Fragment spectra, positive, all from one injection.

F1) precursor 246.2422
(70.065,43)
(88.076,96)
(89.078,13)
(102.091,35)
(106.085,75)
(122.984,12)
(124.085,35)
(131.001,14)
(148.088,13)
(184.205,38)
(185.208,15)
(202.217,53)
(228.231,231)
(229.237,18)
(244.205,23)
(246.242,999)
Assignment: The ion is C14H32NO2+. Observed at 4.6 min.
Peaks: 246.242 C14H32NO2+ (precursor); 228.231 C14H30NO+; 202.217 C12H28NO+; 184.205 C12H26N+

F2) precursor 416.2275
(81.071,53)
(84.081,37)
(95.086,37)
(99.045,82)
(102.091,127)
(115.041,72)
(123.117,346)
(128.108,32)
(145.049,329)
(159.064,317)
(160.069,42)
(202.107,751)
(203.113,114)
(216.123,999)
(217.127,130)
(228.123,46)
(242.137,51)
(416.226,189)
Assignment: Ion C20H34NO8+, likely [M+H]+ of C20H33NO8; structure open. Observed at 3.1 min.
Peaks: 416.226 C20H34NO8+ (precursor); 242.137 C12H20NO4+; 228.123 C11H18NO4+; 216.123 C10H18NO4+; 202.107 C9H16NO4+; 159.064 C7H11O4+; 145.049 C6H9O4+; 123.117 C9H15+; 102.091 C5H12NO+; 99.045 C5H7O2+; 81.071 C6H9+

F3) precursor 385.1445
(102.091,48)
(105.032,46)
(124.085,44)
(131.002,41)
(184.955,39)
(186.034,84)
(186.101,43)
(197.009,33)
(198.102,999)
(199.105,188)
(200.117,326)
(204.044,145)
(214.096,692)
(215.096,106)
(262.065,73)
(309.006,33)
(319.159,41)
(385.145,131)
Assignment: Ion C18H21N6O2S+, likely [M+H]+ of C18H20N6O2S; structure open. Likely class: Benzene and substituted derivatives. Observed at 4.5 min.
Structure candidates for C18H20N6O2S [M+H]+, most likely first: Cc1cc(C)nc(Nc2ccc(S(=O)(=O)Nc3nc(C)cc(C)n3)cc2)n1 (in silico) 0.23; not listed 0.77
Peaks: 385.145 C18H21N6O2S+ (precursor); 215.096 C8H15N4OS+; 214.096 C12H12N3O+; 200.117 C12H14N3+; 186.101 C11H12N3+; 124.085 C6H10N3+; 102.091 C5H12NO+

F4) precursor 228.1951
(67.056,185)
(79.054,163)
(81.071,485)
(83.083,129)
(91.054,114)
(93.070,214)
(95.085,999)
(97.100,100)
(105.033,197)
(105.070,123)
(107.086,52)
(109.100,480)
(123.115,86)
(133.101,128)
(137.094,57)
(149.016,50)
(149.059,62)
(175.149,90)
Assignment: The ion is C13H26NO2+. Observed at 5.1 min.
Peaks: 175.149 C13H19+; 133.101 C10H13+; 123.115 C9H15+; 109.100 C8H13+; 107.086 C8H11+; 105.070 C8H9+; 97.100 C7H13+; 95.085 C7H11+; 93.070 C7H9+; 91.054 C7H7+; 83.083 C6H11+; 81.071 C6H9+; 79.054 C6H7+

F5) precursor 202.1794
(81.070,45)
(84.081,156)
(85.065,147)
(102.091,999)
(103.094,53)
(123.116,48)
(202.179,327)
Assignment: Putatively 4-Hydroxy-1-(2-hydroxyethyl)-2,2,6,6-tetramethylpiperidine (C11H23NO2, [M+H]+): N1(CCO)C(C)(C)CC(O)CC1(C)C. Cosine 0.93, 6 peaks. Observed at 0.2 min.
Peaks: 202.179 C11H24NO2+ (precursor); 123.116 C9H15+; 102.091 C5H12NO+; 85.065 C5H9O+; 84.081 C5H10N+ tetrahydropyridinium (piperidine type); 81.070 C6H9+

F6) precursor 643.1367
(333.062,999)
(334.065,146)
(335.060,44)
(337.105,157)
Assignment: The ion is C24H28N8NaO8S2+. Observed at 4.0 min.

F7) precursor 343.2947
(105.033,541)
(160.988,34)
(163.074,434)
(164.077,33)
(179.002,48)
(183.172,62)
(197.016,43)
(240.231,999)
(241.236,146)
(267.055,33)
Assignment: The ion is C19H39N2O3+. Likely class: Carboxylic acids and derivatives. Observed at 5.2 min.
Peaks: 240.231 C15H30NO+; 183.172 C12H23O+; 163.074 C10H11O2+; 105.033 C7H5O+

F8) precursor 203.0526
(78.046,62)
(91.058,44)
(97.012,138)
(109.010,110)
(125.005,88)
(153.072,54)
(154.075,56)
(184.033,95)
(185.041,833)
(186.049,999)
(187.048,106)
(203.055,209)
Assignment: [M+H]+ of C12H10OS. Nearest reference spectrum Diphenylsulfoxide, c1ccccc1S(=O)c1ccccc1; the fit is partial, so an isomer is as likely. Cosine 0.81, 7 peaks. Observed at 4.4 min.
Peaks: 185.041 C12H9S+; 125.005 C6H5OS+; 109.010 C6H5S+; 97.012 C5H5S+

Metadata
Instrument: maXis
Sample metadata: run type: blank
Dataset: International Space Station Swab Testing - Maxis
MassIVE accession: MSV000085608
